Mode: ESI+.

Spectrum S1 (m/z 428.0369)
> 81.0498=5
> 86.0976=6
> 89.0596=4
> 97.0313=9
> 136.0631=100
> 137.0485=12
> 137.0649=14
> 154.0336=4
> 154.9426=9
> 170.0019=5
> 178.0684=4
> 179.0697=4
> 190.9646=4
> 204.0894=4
Adenosine 3',5'-diphosphate, Nc1ncnc2c1ncn2C1OC(COP(=O)(O)O)C(OP(=O)(O)O)C1O or a close isomer (C10H15N5O10P2, [M+H]+). (p = 0.93). It comes off at 0.7 min.
Peaks:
  86.0976: C5H12N+
  89.0596: C4H9O2+
Candidates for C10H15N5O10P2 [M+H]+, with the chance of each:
  Adenosine 5'-diphosphate, Nc1ncnc2c1ncn2C1OC(COP(=O)(O)OP(=O)(O)O)C(O)C1O: 25%
  Adenosine 3',5'-diphosphate, Nc1ncnc2c1ncn2C1OC(COP(=O)(O)O)C(OP(=O)(O)O)C1O: 13%
  adenosine-2'-5'-diphosphate, Nc1ncnc2c1ncn2C1OC(COP(=O)(O)O)C(O)C1OP(=O)(O)O: 6%
  Nc1ncnc2c1ncn2C1OC(COP(=O)(O)O)C(O)(P(=O)(O)O)C1O: 4%
  Nc1ncnc2c1ncn2C1(P(=O)(O)OP(=O)(O)O)OC(CO)C(O)C1O: 3%
  other: 49%

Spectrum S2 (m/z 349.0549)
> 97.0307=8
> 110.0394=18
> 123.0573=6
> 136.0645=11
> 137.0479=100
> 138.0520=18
Likely formula C10H13N4O8P ([M+H]+, ion C10H14N4O8P+). (p = 0.90). It comes off at 2.0 min.
Candidates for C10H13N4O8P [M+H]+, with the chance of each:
  Inosine-5'-monophosphate, O=c1nc[nH]c2c1ncn2C1OC(COP(=O)(O)O)C(O)C1O: 36%
  inosine 3'-monophosphate, O=P(O)(O)OC1C(CO)OC(n2cnc3c(O)ncnc32)C1O: 9%
  Inosine 2'-phosphate, O=c1nc[nH]c2c1ncn2C1OC(CO)C(O)C1OP(=O)(O)O: 6%
  other: 49%

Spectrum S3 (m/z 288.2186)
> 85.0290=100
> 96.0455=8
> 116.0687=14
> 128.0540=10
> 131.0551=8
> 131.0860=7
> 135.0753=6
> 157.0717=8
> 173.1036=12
Ion formula C15H30NO4+; adduct and structure open. (p = 0.97). It comes off at 2.6 min.
Peaks:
  85.0290: C4H5O2+
  96.0455: C5H6NO+
  131.0860: C10H11+

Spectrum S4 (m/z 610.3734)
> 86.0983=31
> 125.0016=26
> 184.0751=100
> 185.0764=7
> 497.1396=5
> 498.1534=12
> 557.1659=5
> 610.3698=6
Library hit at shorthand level: PC 21:1;O2 | C29H56NO10P | [M+H]+. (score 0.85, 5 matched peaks). It comes off at 3.5 min.
Peaks:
  184.0751: C12H10NO+
  610.3698: C29H57NO10P+ (precursor)

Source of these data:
Species: Mus musculus
Mass spectrometer: maXis
Study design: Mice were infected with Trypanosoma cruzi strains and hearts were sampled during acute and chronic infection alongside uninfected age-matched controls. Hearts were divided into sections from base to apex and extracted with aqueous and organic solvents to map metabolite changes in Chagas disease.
Material: heart tissue
Health: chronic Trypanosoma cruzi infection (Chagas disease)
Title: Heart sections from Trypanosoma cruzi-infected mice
